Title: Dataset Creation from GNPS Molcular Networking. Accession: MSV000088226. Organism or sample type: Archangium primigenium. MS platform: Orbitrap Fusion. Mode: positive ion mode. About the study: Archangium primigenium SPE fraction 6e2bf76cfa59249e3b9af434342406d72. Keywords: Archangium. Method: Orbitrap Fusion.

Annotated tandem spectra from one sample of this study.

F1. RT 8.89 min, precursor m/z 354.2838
{"x": [59.049, 117.091, 87.044, 175.132, 57.033, 331.094, 309.226, 99.080, 313.083, 89.059], "height": [100, 52, 32, 15, 10, 9, 7, 7, 6, 5], "ann": ["C3H7O+", "C6H13O2+", "C4H7O2+", "C9H19O3+", "C3H5O+", "", "C15H33O6+", "C6H11O+", "", "C4H9O2+"]}
Ion C17H40NO6+, likely [M+NH4]+ of C17H36O6; structure open. Likely class: Organooxygen compounds.
Chance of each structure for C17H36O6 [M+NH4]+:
  CCOCC(C)OCC(C)OCC(C)OCC(C)OCC(C)O, p=0.10
  none of these, p=0.90

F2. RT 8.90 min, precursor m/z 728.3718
{"x": [244.165, 217.133, 340.131, 226.154, 488.285, 245.128, 129.102, 89.059, 147.112, 245.112], "height": [100, 34, 24, 21, 15, 11, 10, 9, 8, 8], "ann": ["C11H22N3O3+", "C13H17N2O+", "", "", "C31H36F2N3+", "", "C6H13N2O+", "", "C6H15N2O2+", "C16H15F2+"]}
C40H48F2N7O4+ fits the precursor and fragments; [M+H]+ of C40H47F2N7O4. Structure not assigned.

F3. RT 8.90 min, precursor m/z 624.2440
{"x": [624.244, 527.192, 70.065, 229.154, 481.186, 89.059, 528.194, 382.173, 133.085, 509.181], "height": [100, 22, 8, 7, 5, 4, 4, 3, 3, 2], "ann": ["precursor", "C24H32N4NaO6S+", "C4H8N+", "C11H21N2O3+", "C23H30N4NaO4S+", "", "", "", "", "C24H30N4NaO5S+"]}
Ion C29H39N5NaO7S+, likely [M+Na]+ of C29H39N5O7S; structure open.

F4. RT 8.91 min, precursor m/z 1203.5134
{"x": [217.133, 340.132, 245.128, 360.191, 459.205, 487.199, 263.138, 341.134, 218.136, 361.194], "height": [100, 75, 68, 46, 26, 10, 6, 6, 6, 4], "ann": ["C13H17N2O+", "", "", "", "", "", "", "", "", ""]}
Composition C58H79N10O14S2+; not identified further.
Chance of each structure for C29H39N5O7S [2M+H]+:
  CSCCC(NC(=O)C1CCC(=O)N1)C(=O)N1CCCC1C(=O)NC(Cc1ccccc1)C(=O)N1CCCC1C(=O)O (in silico), p=0.17
  none of these, p=0.83

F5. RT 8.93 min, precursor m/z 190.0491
{"x": [190.049, 162.054, 73.028, 144.065, 159.032, 59.049, 163.058, 73.065], "height": [100, 48, 24, 18, 3, 3, 2, 2], "ann": ["precursor", "C9H8NO2+", "", "", "", "", "", ""]}
Ion C10H8NO3+, likely [M+H]+ of C10H7NO3; structure open.
Chance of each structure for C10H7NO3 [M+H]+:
  Kynurenic acid, O=C(O)c1cc(=O)c2ccccc2[nH]1, p=0.32
  8-hydroxy-2-quinolinecarboxylic acid, O=C(O)c1ccc2cccc(O)c2n1, p=0.13
  (8-hydroxyquinolin-2-yl) formate, O=COc1ccc2cccc(O)c2n1, p=0.07
  none of these, p=0.48
